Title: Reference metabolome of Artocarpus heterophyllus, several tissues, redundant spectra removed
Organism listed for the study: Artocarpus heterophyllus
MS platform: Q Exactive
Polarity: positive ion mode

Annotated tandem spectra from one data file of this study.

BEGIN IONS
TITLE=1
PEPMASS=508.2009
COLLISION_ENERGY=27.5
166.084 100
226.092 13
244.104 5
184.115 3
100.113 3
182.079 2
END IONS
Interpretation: Unassigned.

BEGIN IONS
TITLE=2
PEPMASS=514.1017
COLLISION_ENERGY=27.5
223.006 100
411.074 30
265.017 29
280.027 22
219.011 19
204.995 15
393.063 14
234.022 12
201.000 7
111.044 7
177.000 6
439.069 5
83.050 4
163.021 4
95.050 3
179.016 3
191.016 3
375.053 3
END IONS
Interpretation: No annotation.

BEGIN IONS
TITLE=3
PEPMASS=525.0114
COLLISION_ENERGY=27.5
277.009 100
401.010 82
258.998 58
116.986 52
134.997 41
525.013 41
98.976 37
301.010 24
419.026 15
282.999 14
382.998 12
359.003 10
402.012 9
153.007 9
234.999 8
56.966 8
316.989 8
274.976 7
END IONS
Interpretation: No annotation.

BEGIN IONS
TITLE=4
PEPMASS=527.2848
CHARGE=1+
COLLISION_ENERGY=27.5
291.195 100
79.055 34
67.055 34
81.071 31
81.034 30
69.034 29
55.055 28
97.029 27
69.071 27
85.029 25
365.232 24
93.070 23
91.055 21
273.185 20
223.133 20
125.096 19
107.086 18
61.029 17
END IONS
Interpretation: Composition C27H43O10+; not identified further.
Peak formulas, by exact mass: 55.055 = C4H7+; 61.029 = C2H5O2+; 67.055 = C5H7+; 69.034 = C4H5O+; 69.071 = C5H9+; 79.055 = C6H7+; 81.034 = C5H5O+; 81.071 = C6H9+; 85.029 = C4H5O2+; 91.055 = C7H7+; 93.070 = C7H9+; 97.029 = C5H5O2+; 107.086 = C8H11+; 125.096 = C8H13O+; 223.133 = C13H19O3+; 273.185 = C18H25O2+; 291.195 = C18H27O3+; 365.232 = C21H33O5+

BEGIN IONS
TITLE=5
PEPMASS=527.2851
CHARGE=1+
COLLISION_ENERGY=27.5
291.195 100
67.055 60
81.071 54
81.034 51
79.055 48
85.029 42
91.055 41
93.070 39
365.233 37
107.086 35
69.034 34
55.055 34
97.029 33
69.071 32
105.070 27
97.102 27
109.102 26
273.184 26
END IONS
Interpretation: Composition C27H43O10+; not identified further.
Peak formulas, by exact mass: 55.055 = C4H7+; 67.055 = C5H7+; 69.034 = C4H5O+; 69.071 = C5H9+; 79.055 = C6H7+; 81.034 = C5H5O+; 81.071 = C6H9+; 85.029 = C4H5O2+; 91.055 = C7H7+; 93.070 = C7H9+; 97.029 = C5H5O2+; 97.102 = C7H13+; 105.070 = C8H9+; 107.086 = C8H11+; 109.102 = C8H13+; 291.195 = C18H27O3+; 365.233 = C21H33O5+

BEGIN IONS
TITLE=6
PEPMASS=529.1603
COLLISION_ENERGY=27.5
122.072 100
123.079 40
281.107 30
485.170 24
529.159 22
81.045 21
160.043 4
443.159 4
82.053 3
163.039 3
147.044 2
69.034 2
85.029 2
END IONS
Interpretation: Unassigned.

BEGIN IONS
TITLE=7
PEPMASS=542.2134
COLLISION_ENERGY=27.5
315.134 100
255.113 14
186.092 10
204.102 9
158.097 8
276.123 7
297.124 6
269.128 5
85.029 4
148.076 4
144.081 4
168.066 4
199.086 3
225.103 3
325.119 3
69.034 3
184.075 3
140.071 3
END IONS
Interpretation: No annotation.

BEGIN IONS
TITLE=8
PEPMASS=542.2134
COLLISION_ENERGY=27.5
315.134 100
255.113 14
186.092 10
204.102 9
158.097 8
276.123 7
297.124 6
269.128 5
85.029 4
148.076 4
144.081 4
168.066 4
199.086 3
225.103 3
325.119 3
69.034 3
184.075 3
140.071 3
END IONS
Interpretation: Not annotated.

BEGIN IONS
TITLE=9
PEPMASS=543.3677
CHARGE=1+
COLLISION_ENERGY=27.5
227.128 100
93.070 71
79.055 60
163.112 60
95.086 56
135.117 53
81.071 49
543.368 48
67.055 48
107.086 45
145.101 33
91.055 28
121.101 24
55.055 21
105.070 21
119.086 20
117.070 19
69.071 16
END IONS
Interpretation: Composition C33H51O6+; not identified further.
Peak formulas, by exact mass: 55.055 = C4H7+; 67.055 = C5H7+; 69.071 = C5H9+; 79.055 = C6H7+; 81.071 = C6H9+; 91.055 = C7H7+; 93.070 = C7H9+; 95.086 = C7H11+; 105.070 = C8H9+; 107.086 = C8H11+; 117.070 = C9H9+; 119.086 = C9H11+; 121.101 = C9H13+; 135.117 = C10H15+; 145.101 = C11H13+; 163.112 = C11H15O+; 227.128 = C12H19O4+; 543.368 = C33H51O6+ precursor

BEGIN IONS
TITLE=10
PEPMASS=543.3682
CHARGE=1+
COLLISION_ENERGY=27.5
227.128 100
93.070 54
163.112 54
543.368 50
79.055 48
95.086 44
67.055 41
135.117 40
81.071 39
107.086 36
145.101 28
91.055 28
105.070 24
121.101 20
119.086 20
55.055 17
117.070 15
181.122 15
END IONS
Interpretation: Composition C33H51O6+; not identified further.
Peak formulas, by exact mass: 55.055 = C4H7+; 67.055 = C5H7+; 79.055 = C6H7+; 81.071 = C6H9+; 91.055 = C7H7+; 93.070 = C7H9+; 95.086 = C7H11+; 105.070 = C8H9+; 107.086 = C8H11+; 117.070 = C9H9+; 119.086 = C9H11+; 121.101 = C9H13+; 135.117 = C10H15+; 145.101 = C11H13+; 163.112 = C11H15O+; 181.122 = C11H17O2+; 227.128 = C12H19O4+; 543.368 = C33H51O6+ precursor

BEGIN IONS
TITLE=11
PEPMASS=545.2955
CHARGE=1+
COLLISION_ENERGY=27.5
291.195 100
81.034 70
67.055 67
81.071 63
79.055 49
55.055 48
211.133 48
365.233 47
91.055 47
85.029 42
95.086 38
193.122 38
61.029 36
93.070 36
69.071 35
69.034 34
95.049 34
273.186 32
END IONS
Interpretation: Composition C27H45O11+; not identified further.
Peak formulas, by exact mass: 55.055 = C4H7+; 61.029 = C2H5O2+; 67.055 = C5H7+; 69.034 = C4H5O+; 69.071 = C5H9+; 79.055 = C6H7+; 81.034 = C5H5O+; 81.071 = C6H9+; 85.029 = C4H5O2+; 91.055 = C7H7+; 93.070 = C7H9+; 95.049 = C6H7O+; 95.086 = C7H11+; 193.122 = C12H17O2+; 211.133 = C12H19O3+; 273.186 = C18H25O2+; 291.195 = C18H27O3+; 365.233 = C21H33O5+

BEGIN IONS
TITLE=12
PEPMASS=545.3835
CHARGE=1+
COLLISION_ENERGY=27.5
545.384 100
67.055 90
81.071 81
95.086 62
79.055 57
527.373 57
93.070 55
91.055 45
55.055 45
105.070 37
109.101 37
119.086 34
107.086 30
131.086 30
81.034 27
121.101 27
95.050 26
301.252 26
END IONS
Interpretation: Composition C33H53O6+; not identified further.
Peak formulas, by exact mass: 55.055 = C4H7+; 67.055 = C5H7+; 79.055 = C6H7+; 81.034 = C5H5O+; 81.071 = C6H9+; 91.055 = C7H7+; 93.070 = C7H9+; 95.050 = C6H7O+; 95.086 = C7H11+; 105.070 = C8H9+; 107.086 = C8H11+; 109.101 = C8H13+; 119.086 = C9H11+; 121.101 = C9H13+; 131.086 = C10H11+; 527.373 = C33H51O5+ (loss of H2O); 545.384 = C33H53O6+ precursor
